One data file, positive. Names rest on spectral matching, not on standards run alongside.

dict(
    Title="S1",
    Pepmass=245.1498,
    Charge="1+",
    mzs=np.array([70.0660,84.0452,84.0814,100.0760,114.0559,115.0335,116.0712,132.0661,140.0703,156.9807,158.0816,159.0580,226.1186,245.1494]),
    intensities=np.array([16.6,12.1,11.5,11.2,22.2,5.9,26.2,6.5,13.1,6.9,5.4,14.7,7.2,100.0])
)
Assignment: Ion formula C11H21N2O4+; adduct and structure open. Observed at 0.3 min.
Annotated peaks: 245.1494: C11H21N2O4+ precursor; 158.0816: C7H12NO3+ (C4H9NO lost); 140.0703: C7H10NO2+; 132.0661: C5H10NO3+; 116.0712: C5H10NO2+; 114.0559: C5H8NO2+; 100.0760: C5H10NO+; 84.0814: C5H10N+; 84.0452: C4H6NO+; 70.0660: C4H8N+

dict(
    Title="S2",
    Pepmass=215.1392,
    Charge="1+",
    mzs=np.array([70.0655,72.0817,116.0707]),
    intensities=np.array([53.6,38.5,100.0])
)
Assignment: [M+H]+, C10H18N2O3, CC(C)C(N)C(=O)N1CCCC1C(=O)O, Valylproline [level 2]. Class: Organic acids and derivatives / Carboxylic acids and derivatives. Observed at 0.4 min.
Annotated peaks: 116.0707: C5H10NO2+ (*N1CCCC1C(=O)O); 72.0817: C4H10N+ valine immonium; 70.0655: C4H8N+ pyrrolinium (proline/pyrrolidine immonium)

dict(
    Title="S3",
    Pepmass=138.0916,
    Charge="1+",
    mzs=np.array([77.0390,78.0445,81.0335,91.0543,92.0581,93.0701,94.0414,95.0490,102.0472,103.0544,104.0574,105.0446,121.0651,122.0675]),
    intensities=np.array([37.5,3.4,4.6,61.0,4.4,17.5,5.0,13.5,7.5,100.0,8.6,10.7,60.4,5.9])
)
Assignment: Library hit: Tyramine; C8H11NO; [M+H]+; c1(CCN)ccc(O)cc1. (Benzenoids > Benzene and substituted derivatives). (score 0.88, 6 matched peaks). Observed at 0.4 min.
Annotated peaks: 121.0651: C8H9O+ (NH3 lost); 103.0544: C8H7+ (H2O + NH3 lost); 95.0490: C6H7O+ (C2H5N lost); 93.0701: C7H9+ (CH3NO lost); 91.0543: C7H7+ benzyl/tropylium; 77.0390: C6H5+ phenyl

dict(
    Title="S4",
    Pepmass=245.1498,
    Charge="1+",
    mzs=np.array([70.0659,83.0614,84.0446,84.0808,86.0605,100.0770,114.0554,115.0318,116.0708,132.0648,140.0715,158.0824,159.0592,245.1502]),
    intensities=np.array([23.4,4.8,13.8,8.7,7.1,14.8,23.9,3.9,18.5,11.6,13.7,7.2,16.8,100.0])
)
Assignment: Ion formula C11H21N2O4+; adduct and structure open. Observed at 0.3 min.
Annotated peaks: 245.1502: C11H21N2O4+ precursor; 158.0824: C7H12NO3+ (C4H9NO lost); 140.0715: C7H10NO2+; 132.0648: C5H10NO3+; 116.0708: C5H10NO2+; 114.0554: C5H8NO2+; 86.0605: C4H8NO+; 84.0808: C5H10N+; 84.0446: C4H6NO+; 83.0614: C4H7N2+; 70.0659: C4H8N+

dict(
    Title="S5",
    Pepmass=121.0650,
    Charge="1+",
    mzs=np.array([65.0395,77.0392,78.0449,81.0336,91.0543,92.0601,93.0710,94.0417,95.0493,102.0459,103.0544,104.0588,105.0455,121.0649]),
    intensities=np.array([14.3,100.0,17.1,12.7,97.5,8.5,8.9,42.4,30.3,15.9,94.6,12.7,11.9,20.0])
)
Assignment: Ion formula C8H9O+; adduct and structure open. Observed at 0.4 min.
Annotated peaks: 121.0649: C8H9O+ precursor; 103.0544: C8H7+ (H2O lost); 102.0459: C8H6+•; 95.0493: C6H7O+ (C2H2 lost); 94.0417: C6H6O+•; 93.0710: C7H9+ (CO lost); 91.0543: C7H7+ (CH2O lost); 81.0336: C5H5O+ (C3H4 lost); 77.0392: C6H5+ (C2H4O lost); 65.0395: C5H5+ (C3H4O lost)

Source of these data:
Organism or sample type: Acinonyx jubatus
MS platform: maXis
Material: feces
Method: C18 positive ESI maXis
Health: healthy
Treatment: original diet (Special Beef)
Data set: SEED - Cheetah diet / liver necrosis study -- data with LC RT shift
